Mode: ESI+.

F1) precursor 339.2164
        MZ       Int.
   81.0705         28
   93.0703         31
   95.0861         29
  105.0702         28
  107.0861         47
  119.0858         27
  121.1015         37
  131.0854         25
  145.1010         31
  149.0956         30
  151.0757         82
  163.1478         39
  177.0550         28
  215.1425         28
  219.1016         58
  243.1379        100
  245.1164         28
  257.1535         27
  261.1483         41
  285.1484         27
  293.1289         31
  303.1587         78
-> The ion is C19H31O5+. Estimated probability 0.98. tR 525 s.
Assigned peaks: m/z 81.0705 C6H9+ | m/z 93.0703 C7H9+ | m/z 95.0861 C7H11+ | m/z 105.0702 C8H9+ | m/z 107.0861 C8H11+ | m/z 119.0858 C9H11+ | m/z 131.0854 C10H11+ | m/z 149.0956 C10H13O+ | m/z 151.0757 C9H11O2+ | m/z 163.1478 C12H19+ | m/z 177.0550 C10H9O3+ | m/z 243.1379 C16H19O2+ (loss of C3H12O3) | m/z 257.1535 C17H21O2+ (loss of C2H10O3) | m/z 261.1483 C16H21O3+ (loss of C3H10O2)

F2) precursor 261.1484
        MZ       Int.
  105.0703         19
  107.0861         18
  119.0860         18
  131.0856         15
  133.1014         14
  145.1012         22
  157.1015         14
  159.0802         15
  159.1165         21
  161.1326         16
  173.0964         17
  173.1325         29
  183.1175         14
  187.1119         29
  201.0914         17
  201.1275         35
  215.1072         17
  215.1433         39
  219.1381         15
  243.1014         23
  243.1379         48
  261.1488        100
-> Level 3: related to the [M+H-2H2O]+ ion of artemisinin, CC1CCC2C(C)C(=O)OC3OC4(C)CCC1C32OO4, with +CH2 (+14.0157 Da). (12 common, 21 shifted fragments) That gives C16H21O3+. The link is tentative. May be an in-source fragment of F1. tR 528 s.
Assigned peaks: m/z 105.0703 C8H9+ | m/z 107.0861 C8H11+ | m/z 119.0860 C9H11+ | m/z 131.0856 C10H11+ | m/z 157.1015 C12H13+ | m/z 159.0802 C11H11O+ | m/z 159.1165 C12H15+ | m/z 173.0964 C12H13O+ (loss of C4H8O2) | m/z 173.1325 C13H17+ (loss of C3H4O3) | m/z 183.1175 C14H15+ (loss of C2H6O3) | m/z 187.1119 C13H15O+ (loss of C3H6O2) | m/z 201.1275 C14H17O+ (loss of C2H4O2) | m/z 215.1433 C15H19O+ (loss of CH2O2) | m/z 219.1381 C14H19O2+ (loss of C2H2O) | m/z 243.1379 C16H19O2+ (loss of H2O) | m/z 261.1488 C16H21O3+ (precursor)

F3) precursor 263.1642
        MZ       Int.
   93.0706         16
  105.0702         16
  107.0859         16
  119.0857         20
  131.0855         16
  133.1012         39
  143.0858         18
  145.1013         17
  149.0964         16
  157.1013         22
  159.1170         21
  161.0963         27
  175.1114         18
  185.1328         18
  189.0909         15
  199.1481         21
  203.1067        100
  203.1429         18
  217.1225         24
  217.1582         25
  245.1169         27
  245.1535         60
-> Level 3: related to the [M+H]+ ion of parthenolide, C=C1C(=O)OC2C1CCC(C)=CCCC1(C)OC21, with +CH2 (+14.0157 Da). 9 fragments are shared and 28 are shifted. So [M+H]+ of C16H22O3. Reads as one more CH2 (methylated form or homolog). The scaffold is a hypothesis. tR 541 s.
Assigned peaks: m/z 93.0706 C7H9+ | m/z 105.0702 C8H9+ | m/z 107.0859 C8H11+ | m/z 119.0857 C9H11+ | m/z 131.0855 C10H11+ | m/z 143.0858 C11H11+ | m/z 157.1013 C12H13+ | m/z 159.1170 C12H15+ | m/z 161.0963 C11H13O+ | m/z 175.1114 C12H15O+ (loss of C4H8O2) | m/z 185.1328 C14H17+ (loss of C2H6O3) | m/z 189.0909 C12H13O2+ (loss of C4H10O) | m/z 199.1481 C15H19+ (loss of CH2O2 + H2O) | m/z 203.1067 C13H15O2+ (loss of C3H8O) | m/z 203.1429 C14H19O+ (loss of C2H4O2) | m/z 217.1225 C14H17O2+ (loss of C2H6O) | m/z 245.1535 C16H21O2+ (loss of H2O)

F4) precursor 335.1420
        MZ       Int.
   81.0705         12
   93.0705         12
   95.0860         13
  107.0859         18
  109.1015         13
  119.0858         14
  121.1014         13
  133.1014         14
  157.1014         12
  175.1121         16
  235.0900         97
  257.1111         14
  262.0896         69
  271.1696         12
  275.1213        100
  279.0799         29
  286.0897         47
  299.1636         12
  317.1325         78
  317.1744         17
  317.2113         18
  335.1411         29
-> Level 4: C17H22N2O3S | [M+H]+. tR 551 s.
Assigned peaks: m/z 81.0705 C6H9+ | m/z 93.0705 C7H9+ | m/z 95.0860 C7H11+ | m/z 107.0859 C8H11+ | m/z 109.1015 C8H13+ | m/z 119.0858 C9H11+ | m/z 157.1014 C12H13+ | m/z 175.1121 C12H15O+ | m/z 235.0900 C12H15N2OS+ | m/z 257.1111 C15H17N2S+ (loss of C2H6O3) | m/z 262.0896 C14H16NO2S+ (loss of C3H7NO) | m/z 275.1213 C15H19N2OS+ (loss of C2H4O2) | m/z 279.0799 C13H15N2O3S+ (loss of C4H8) | m/z 286.0897 C16H16NO2S+ (loss of CH7NO) | m/z 317.1325 C17H21N2O2S+ (loss of H2O) | m/z 335.1411 C17H23N2O3S+ (precursor)

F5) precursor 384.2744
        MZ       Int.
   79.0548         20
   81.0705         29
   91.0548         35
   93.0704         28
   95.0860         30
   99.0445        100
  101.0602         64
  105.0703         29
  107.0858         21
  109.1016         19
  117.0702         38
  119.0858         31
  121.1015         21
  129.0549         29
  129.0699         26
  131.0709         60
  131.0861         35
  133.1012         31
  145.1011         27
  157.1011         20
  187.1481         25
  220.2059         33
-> The ion is C21H38NO5+. Estimated probability 0.99. tR 557 s.
Assigned peaks: m/z 79.0548 C6H7+ | m/z 81.0705 C6H9+ | m/z 91.0548 C7H7+ | m/z 93.0704 C7H9+ | m/z 95.0860 C7H11+ | m/z 99.0445 C5H7O2+ | m/z 101.0602 C5H9O2+ | m/z 105.0703 C8H9+ | m/z 107.0858 C8H11+ | m/z 109.1016 C8H13+ | m/z 117.0702 C9H9+ | m/z 119.0858 C9H11+ | m/z 129.0549 C6H9O3+ | m/z 129.0699 C10H9+ | m/z 131.0709 C6H11O3+ | m/z 131.0861 C10H11+ | m/z 157.1011 C12H13+ | m/z 187.1481 C14H19+ | m/z 220.2059 C15H26N+

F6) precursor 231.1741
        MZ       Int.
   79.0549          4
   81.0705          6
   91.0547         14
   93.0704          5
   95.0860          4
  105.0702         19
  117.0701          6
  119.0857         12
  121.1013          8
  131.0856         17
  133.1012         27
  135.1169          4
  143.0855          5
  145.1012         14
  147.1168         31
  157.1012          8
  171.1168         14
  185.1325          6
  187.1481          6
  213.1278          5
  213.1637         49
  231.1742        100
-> Level 3: related to the [M+H-2H2O]+ ion of 5-hydroxyculmorin, CC1(C)C(O)CCC2(C)C3C(O)CC2(C)C(O)C31, with +C (+12.0000 Da). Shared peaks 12, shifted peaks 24. Ion formula C16H23O+. Treat the relationship as a lead only. tR 559 s.
Assigned peaks: m/z 79.0549 C6H7+ | m/z 81.0705 C6H9+ | m/z 91.0547 C7H7+ | m/z 93.0704 C7H9+ | m/z 95.0860 C7H11+ | m/z 105.0702 C8H9+ | m/z 117.0701 C9H9+ | m/z 119.0857 C9H11+ | m/z 131.0856 C10H11+ | m/z 135.1169 C10H15+ (loss of C6H8O) | m/z 143.0855 C11H11+ (loss of C5H12O) | m/z 147.1168 C11H15+ (loss of C5H8O) | m/z 157.1012 C12H13+ (loss of C4H10O) | m/z 171.1168 C13H15+ (loss of C3H8O) | m/z 185.1325 C14H17+ (loss of C2H6O) | m/z 187.1481 C14H19+ (loss of C2H4O) | m/z 213.1637 C16H21+ (loss of H2O) | m/z 231.1742 C16H23O+ (precursor)

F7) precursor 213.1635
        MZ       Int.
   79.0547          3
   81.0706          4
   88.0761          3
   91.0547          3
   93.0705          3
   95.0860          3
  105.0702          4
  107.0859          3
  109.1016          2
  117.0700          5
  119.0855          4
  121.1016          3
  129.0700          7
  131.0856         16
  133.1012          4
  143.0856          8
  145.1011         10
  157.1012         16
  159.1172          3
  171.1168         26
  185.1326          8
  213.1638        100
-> The ion is C16H21+. Estimated probability 1.00. tR 559 s.
Assigned peaks: m/z 79.0547 C6H7+ | m/z 81.0706 C6H9+ | m/z 91.0547 C7H7+ | m/z 93.0705 C7H9+ | m/z 95.0860 C7H11+ | m/z 105.0702 C8H9+ | m/z 107.0859 C8H11+ | m/z 109.1016 C8H13+ | m/z 117.0700 C9H9+ (loss of C7H12) | m/z 119.0855 C9H11+ (loss of C7H10) | m/z 129.0700 C10H9+ (loss of C6H12) | m/z 131.0856 C10H11+ (loss of C6H10) | m/z 143.0856 C11H11+ (loss of C5H10) | m/z 157.1012 C12H13+ (loss of C4H8) | m/z 159.1172 C12H15+ (loss of C4H6) | m/z 171.1168 C13H15+ (loss of C3H6) | m/z 185.1326 C14H17+ (loss of C2H4) | m/z 213.1638 C16H21+ (precursor)

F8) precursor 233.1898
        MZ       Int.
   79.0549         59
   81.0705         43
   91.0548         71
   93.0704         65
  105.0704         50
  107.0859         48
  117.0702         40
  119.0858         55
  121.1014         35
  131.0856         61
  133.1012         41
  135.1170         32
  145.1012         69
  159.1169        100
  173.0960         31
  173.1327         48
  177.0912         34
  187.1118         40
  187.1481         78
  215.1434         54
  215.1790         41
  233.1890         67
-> The ion is C16H25O+. Estimated probability 1.00. tR 578 s.
Assigned peaks: m/z 79.0549 C6H7+ | m/z 81.0705 C6H9+ | m/z 91.0548 C7H7+ | m/z 93.0704 C7H9+ | m/z 105.0704 C8H9+ | m/z 107.0859 C8H11+ | m/z 117.0702 C9H9+ | m/z 119.0858 C9H11+ | m/z 131.0856 C10H11+ | m/z 135.1170 C10H15+ (loss of C6H10O) | m/z 159.1169 C12H15+ (loss of C4H10O) | m/z 173.1327 C13H17+ (loss of C3H8O) | m/z 187.1481 C14H19+ (loss of C2H6O) | m/z 233.1890 C16H25O+ (precursor)

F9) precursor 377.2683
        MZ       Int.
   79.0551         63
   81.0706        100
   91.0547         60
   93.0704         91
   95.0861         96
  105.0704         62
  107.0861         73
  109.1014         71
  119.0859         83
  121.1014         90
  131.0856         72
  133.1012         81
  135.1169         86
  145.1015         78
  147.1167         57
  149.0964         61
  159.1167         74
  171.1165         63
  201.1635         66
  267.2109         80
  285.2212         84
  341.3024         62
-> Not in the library, but it fragments like 7-hydroxy-10-(hydroxymethyl)-4,8,11,15-tetramethylbicyclo[11.2.0]pentadeca-4,8,14-trien-6-one (CC1=CC(=O)C(O)C(C)=CC(CO)C(C)CC2C=C(C)C2CC1) offset by +58.0419 = +C3H6O. (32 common, 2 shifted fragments) So [M+H]+ of C23H36O4. Treat the relationship as a lead only. tR 582 s.
Assigned peaks: m/z 79.0551 C6H7+ | m/z 81.0706 C6H9+ | m/z 91.0547 C7H7+ | m/z 93.0704 C7H9+ | m/z 95.0861 C7H11+ | m/z 105.0704 C8H9+ | m/z 107.0861 C8H11+ | m/z 109.1014 C8H13+ | m/z 119.0859 C9H11+ | m/z 131.0856 C10H11+ | m/z 135.1169 C10H15+ | m/z 147.1167 C11H15+ | m/z 149.0964 C10H13O+ | m/z 159.1167 C12H15+ | m/z 171.1165 C13H15+ | m/z 201.1635 C15H21+ | m/z 285.2212 C20H29O+ (loss of C3H8O3)

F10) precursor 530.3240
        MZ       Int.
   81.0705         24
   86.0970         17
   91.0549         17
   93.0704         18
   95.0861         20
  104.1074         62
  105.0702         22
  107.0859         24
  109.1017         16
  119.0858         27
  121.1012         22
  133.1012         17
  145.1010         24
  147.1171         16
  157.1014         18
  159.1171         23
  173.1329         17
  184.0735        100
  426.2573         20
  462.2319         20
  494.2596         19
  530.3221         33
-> [M+H]+ of LPC 19:4, C27H48NO7P (rule-based lipid annotation). tR 589 s.
Assigned peaks: m/z 81.0705 C6H9+ | m/z 86.0970 C5H12N+ | m/z 91.0549 C7H7+ | m/z 93.0704 C7H9+ | m/z 95.0861 C7H11+ | m/z 104.1074 C5H14NO+ | m/z 105.0702 C8H9+ | m/z 107.0859 C8H11+ | m/z 109.1017 C8H13+ | m/z 119.0858 C9H11+ | m/z 147.1171 C11H15+ | m/z 157.1014 C12H13+ | m/z 159.1171 C12H15+ | m/z 173.1329 C13H17+ | m/z 184.0735 C5H15NO4P+ | m/z 530.3221 C27H49NO7P+ (precursor)

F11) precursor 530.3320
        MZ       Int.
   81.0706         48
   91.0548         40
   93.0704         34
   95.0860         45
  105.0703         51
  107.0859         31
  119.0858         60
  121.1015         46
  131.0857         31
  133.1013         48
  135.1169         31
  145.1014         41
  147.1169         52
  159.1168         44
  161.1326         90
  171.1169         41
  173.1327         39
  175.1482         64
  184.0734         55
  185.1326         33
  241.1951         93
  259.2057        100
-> Level 4: C27H48NO9+. tR 592 s.
Assigned peaks: m/z 81.0706 C6H9+ | m/z 91.0548 C7H7+ | m/z 93.0704 C7H9+ | m/z 95.0860 C7H11+ | m/z 105.0703 C8H9+ | m/z 107.0859 C8H11+ | m/z 119.0858 C9H11+ | m/z 131.0857 C10H11+ | m/z 135.1169 C10H15+ | m/z 147.1169 C11H15+ | m/z 159.1168 C12H15+ | m/z 161.1326 C12H17+ | m/z 171.1169 C13H15+ | m/z 173.1327 C13H17+ | m/z 175.1482 C13H19+ | m/z 184.0734 C9H12O4+• | m/z 185.1326 C14H17+ | m/z 241.1951 C18H25+ | m/z 259.2057 C18H27O+

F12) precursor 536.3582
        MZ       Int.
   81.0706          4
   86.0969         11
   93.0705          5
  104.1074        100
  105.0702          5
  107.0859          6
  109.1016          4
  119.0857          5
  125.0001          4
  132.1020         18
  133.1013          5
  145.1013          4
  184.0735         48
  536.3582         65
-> Level 4: C30H50NO7+. tR 594 s.
Assigned peaks: m/z 81.0706 C6H9+ | m/z 86.0969 C5H12N+ | m/z 93.0705 C7H9+ | m/z 104.1074 C5H14NO+ | m/z 105.0702 C8H9+ | m/z 107.0859 C8H11+ | m/z 109.1016 C8H13+ | m/z 119.0857 C9H11+ | m/z 132.1020 C6H14NO2+ | m/z 184.0735 C9H12O4+• | m/z 536.3582 C30H50NO7+ (precursor)

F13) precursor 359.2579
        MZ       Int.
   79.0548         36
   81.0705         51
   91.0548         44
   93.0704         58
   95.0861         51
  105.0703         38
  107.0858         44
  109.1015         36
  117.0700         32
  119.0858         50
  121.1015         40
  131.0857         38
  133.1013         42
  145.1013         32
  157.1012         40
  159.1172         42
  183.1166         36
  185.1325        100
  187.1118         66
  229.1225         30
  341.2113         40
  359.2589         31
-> The ion is C23H35O3+. Estimated probability 1.00. tR 597 s.
Assigned peaks: m/z 79.0548 C6H7+ | m/z 81.0705 C6H9+ | m/z 91.0548 C7H7+ | m/z 93.0704 C7H9+ | m/z 95.0861 C7H11+ | m/z 105.0703 C8H9+ | m/z 107.0858 C8H11+ | m/z 109.1015 C8H13+ | m/z 117.0700 C9H9+ | m/z 119.0858 C9H11+ | m/z 131.0857 C10H11+ | m/z 157.1012 C12H13+ | m/z 159.1172 C12H15+ | m/z 183.1166 C14H15+ | m/z 185.1325 C14H17+ | m/z 187.1118 C13H15O+ | m/z 229.1225 C15H17O2+ | m/z 359.2589 C23H35O3+ (precursor)

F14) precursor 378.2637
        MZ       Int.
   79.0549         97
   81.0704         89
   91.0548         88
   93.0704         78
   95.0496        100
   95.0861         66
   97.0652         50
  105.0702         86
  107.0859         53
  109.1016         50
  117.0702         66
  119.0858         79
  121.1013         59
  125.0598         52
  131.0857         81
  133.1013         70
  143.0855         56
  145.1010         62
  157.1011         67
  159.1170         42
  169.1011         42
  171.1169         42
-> The ion is C22H36NO4+. Estimated probability 1.00. tR 598 s.
Assigned peaks: m/z 79.0549 C6H7+ | m/z 81.0704 C6H9+ | m/z 91.0548 C7H7+ | m/z 93.0704 C7H9+ | m/z 95.0496 C6H7O+ | m/z 95.0861 C7H11+ | m/z 97.0652 C6H9O+ | m/z 105.0702 C8H9+ | m/z 107.0859 C8H11+ | m/z 109.1016 C8H13+ | m/z 117.0702 C9H9+ | m/z 119.0858 C9H11+ | m/z 125.0598 C7H9O2+ | m/z 131.0857 C10H11+ | m/z 143.0855 C11H11+ | m/z 157.1011 C12H13+ | m/z 159.1170 C12H15+ | m/z 169.1011 C13H13+ | m/z 171.1169 C13H15+

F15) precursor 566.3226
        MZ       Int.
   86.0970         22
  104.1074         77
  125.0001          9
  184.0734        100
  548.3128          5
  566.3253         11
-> The ion is C28H50NNaO7P+. Class: Glycerophospholipids. Estimated probability 0.98. tR 602 s.
Assigned peaks: m/z 86.0970 C5H12N+ | m/z 104.1074 C5H14NO+ | m/z 548.3128 C28H48NNaO6P+ (loss of H2O) | m/z 566.3253 C28H50NNaO7P+ (precursor)

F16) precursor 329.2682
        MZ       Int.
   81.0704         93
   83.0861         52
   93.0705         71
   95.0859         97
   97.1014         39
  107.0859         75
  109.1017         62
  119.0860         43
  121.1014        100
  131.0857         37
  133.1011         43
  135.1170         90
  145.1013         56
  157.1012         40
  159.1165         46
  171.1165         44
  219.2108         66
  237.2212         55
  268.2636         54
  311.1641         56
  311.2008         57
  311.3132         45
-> The ion is C19H37O4+. Class: Glycerolipids. Estimated probability 1.00. tR 614 s.
Assigned peaks: m/z 81.0704 C6H9+ | m/z 83.0861 C6H11+ | m/z 93.0705 C7H9+ | m/z 95.0859 C7H11+ | m/z 97.1014 C7H13+ | m/z 107.0859 C8H11+ | m/z 109.1017 C8H13+ | m/z 119.0860 C9H11+ | m/z 131.0857 C10H11+ | m/z 135.1170 C10H15+ | m/z 157.1012 C12H13+ | m/z 159.1165 C12H15+ | m/z 171.1165 C13H15+ | m/z 219.2108 C16H27+ | m/z 237.2212 C16H29O+ (loss of C3H8O3)

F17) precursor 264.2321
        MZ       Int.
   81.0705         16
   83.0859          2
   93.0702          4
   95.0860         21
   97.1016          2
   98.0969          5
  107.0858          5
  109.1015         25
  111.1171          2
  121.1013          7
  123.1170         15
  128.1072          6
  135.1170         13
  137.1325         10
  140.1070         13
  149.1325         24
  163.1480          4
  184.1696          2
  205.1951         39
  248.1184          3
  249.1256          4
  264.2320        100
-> Ion C17H30NO+, likely [M+H]+ of C17H29NO; structure open. Class: Prenol lipids. Estimated probability 0.92. tR 625 s.
Assigned peaks: m/z 81.0705 C6H9+ | m/z 83.0859 C6H11+ | m/z 93.0702 C7H9+ | m/z 95.0860 C7H11+ | m/z 97.1016 C7H13+ | m/z 98.0969 C6H12N+ | m/z 107.0858 C8H11+ | m/z 109.1015 C8H13+ | m/z 111.1171 C8H15+ | m/z 123.1170 C9H15+ | m/z 128.1072 C7H14NO+ | m/z 135.1170 C10H15+ | m/z 137.1325 C10H17+ | m/z 140.1070 C8H14NO+ | m/z 149.1325 C11H17+ | m/z 163.1480 C12H19+ | m/z 184.1696 C11H22NO+ (loss of C6H8) | m/z 205.1951 C15H25+ (loss of C2H5NO) | m/z 264.2320 C17H30NO+ (precursor)
Chance of each structure for C17H29NO [M+H]+: N-[(2E,6E)-3,7,11-trimethyldodeca-2,6,10-trienyl]acetamide, CC(=O)NCC=C(C)CCC=C(C)CCC=C(C)C: 0.41 | none of these: 0.59

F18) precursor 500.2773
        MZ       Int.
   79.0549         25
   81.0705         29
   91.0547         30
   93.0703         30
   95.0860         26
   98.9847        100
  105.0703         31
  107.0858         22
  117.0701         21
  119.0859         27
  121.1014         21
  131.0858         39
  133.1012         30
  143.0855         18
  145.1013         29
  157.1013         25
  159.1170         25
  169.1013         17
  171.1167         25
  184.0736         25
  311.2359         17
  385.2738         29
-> The ion is C25H43NO7P+. Class: Glycerophospholipids. Estimated probability 0.94. tR 627 s.
Assigned peaks: m/z 79.0549 C6H7+ | m/z 81.0705 C6H9+ | m/z 91.0547 C7H7+ | m/z 93.0703 C7H9+ | m/z 95.0860 C7H11+ | m/z 98.9847 H4O4P+ | m/z 105.0703 C8H9+ | m/z 107.0858 C8H11+ | m/z 117.0701 C9H9+ | m/z 119.0859 C9H11+ | m/z 131.0858 C10H11+ | m/z 143.0855 C11H11+ | m/z 157.1013 C12H13+ | m/z 159.1170 C12H15+ | m/z 169.1013 C13H13+ | m/z 171.1167 C13H15+ | m/z 184.0736 C5H15NO4P+ | m/z 311.2359 C15H36O4P+

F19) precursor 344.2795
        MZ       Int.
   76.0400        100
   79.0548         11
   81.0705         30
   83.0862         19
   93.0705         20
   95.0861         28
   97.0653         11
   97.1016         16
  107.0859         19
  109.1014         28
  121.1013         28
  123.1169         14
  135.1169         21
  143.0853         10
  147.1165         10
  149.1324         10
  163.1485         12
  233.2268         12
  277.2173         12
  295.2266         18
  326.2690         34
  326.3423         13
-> The ion is C19H38NO4+. Class: Carboxylic acids and derivatives. Estimated probability 1.00. tR 637 s.
Assigned peaks: m/z 76.0400 C2H6NO2+ | m/z 79.0548 C6H7+ | m/z 81.0705 C6H9+ | m/z 83.0862 C6H11+ | m/z 93.0705 C7H9+ | m/z 95.0861 C7H11+ | m/z 97.0653 C6H9O+ | m/z 97.1016 C7H13+ | m/z 107.0859 C8H11+ | m/z 109.1014 C8H13+ | m/z 123.1169 C9H15+ | m/z 135.1169 C10H15+ | m/z 143.0853 C11H11+ | m/z 147.1165 C11H15+ | m/z 149.1324 C11H17+ | m/z 163.1485 C12H19+ | m/z 233.2268 C17H29+ | m/z 277.2173 C18H29O2+ (loss of CH9NO2) | m/z 326.2690 C19H36NO3+ (loss of H2O)

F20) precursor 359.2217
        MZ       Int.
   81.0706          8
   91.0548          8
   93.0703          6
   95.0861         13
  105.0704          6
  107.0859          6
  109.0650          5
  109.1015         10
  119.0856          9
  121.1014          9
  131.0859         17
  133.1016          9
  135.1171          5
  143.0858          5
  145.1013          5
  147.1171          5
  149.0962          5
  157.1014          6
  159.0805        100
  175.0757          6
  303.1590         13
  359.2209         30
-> The ion is C22H31O4+. Estimated probability 1.00. tR 638 s.
Assigned peaks: m/z 81.0706 C6H9+ | m/z 91.0548 C7H7+ | m/z 93.0703 C7H9+ | m/z 95.0861 C7H11+ | m/z 105.0704 C8H9+ | m/z 107.0859 C8H11+ | m/z 109.0650 C7H9O+ | m/z 109.1015 C8H13+ | m/z 119.0856 C9H11+ | m/z 131.0859 C10H11+ | m/z 135.1171 C10H15+ | m/z 143.0858 C11H11+ | m/z 147.1171 C11H15+ | m/z 149.0962 C10H13O+ | m/z 157.1014 C12H13+ | m/z 159.0805 C11H11O+ | m/z 175.0757 C11H11O2+ | m/z 303.1590 C18H23O4+ (loss of C4H8) | m/z 359.2209 C22H31O4+ (precursor)

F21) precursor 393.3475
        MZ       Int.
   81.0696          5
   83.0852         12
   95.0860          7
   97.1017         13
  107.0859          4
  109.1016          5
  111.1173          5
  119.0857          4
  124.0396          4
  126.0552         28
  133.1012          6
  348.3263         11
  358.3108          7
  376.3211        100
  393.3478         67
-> The ion is C24H45N2O2+. Estimated probability 1.00. tR 638 s.
Assigned peaks: m/z 81.0696 C6H9+ | m/z 83.0852 C6H11+ | m/z 95.0860 C7H11+ | m/z 97.1017 C7H13+ | m/z 107.0859 C8H11+ | m/z 109.1016 C8H13+ | m/z 111.1173 C8H15+ | m/z 119.0857 C9H11+ | m/z 124.0396 C6H6NO2+ | m/z 126.0552 C6H8NO2+ | m/z 348.3263 C23H42NO+ (loss of CH3NO) | m/z 358.3108 C24H40NO+ (loss of H2O + NH3) | m/z 376.3211 C24H42NO2+ (loss of NH3) | m/z 393.3478 C24H45N2O2+ (precursor)

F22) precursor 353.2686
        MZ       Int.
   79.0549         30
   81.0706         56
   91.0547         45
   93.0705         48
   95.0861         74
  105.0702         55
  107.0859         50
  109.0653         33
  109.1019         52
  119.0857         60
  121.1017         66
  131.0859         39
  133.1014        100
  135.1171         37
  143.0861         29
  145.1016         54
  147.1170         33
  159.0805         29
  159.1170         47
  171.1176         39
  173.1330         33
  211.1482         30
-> Level 3: related to the [M+H]+ ion of methyl (2E,4E,8E)-7,13-dihydroxy-4,8,12-trimethyltetradeca-2,4,8-trienoate, COC(=O)C=CC(C)=CCC(O)C(C)=CCCC(C)C(C)O, with +C3H6 (+42.0470 Da). (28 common, 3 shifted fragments) Ion C21H37O4+, neutral C21H36O4. The link is tentative. tR 644 s.
Assigned peaks: m/z 79.0549 C6H7+ | m/z 81.0706 C6H9+ | m/z 91.0547 C7H7+ | m/z 93.0705 C7H9+ | m/z 95.0861 C7H11+ | m/z 105.0702 C8H9+ | m/z 107.0859 C8H11+ | m/z 109.0653 C7H9O+ | m/z 109.1019 C8H13+ | m/z 119.0857 C9H11+ | m/z 131.0859 C10H11+ | m/z 135.1171 C10H15+ | m/z 143.0861 C11H11+ | m/z 147.1170 C11H15+ | m/z 159.1170 C12H15+ | m/z 171.1176 C13H15+ | m/z 173.1330 C13H17+

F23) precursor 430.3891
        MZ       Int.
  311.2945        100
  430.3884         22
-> The ion is C25H52NO4+. Class: Fatty Acyls. Estimated probability 0.93. tR 651 s.
Assigned peaks: m/z 311.2945 C20H39O2+ | m/z 430.3884 C25H52NO4+ (precursor)

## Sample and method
Source given for the study: environmental samples
Acquired on: Q Exactive
Preparation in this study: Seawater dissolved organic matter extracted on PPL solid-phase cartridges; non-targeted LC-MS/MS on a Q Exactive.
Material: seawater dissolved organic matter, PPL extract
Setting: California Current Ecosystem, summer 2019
Extract: PPL solid-phase extraction
Title: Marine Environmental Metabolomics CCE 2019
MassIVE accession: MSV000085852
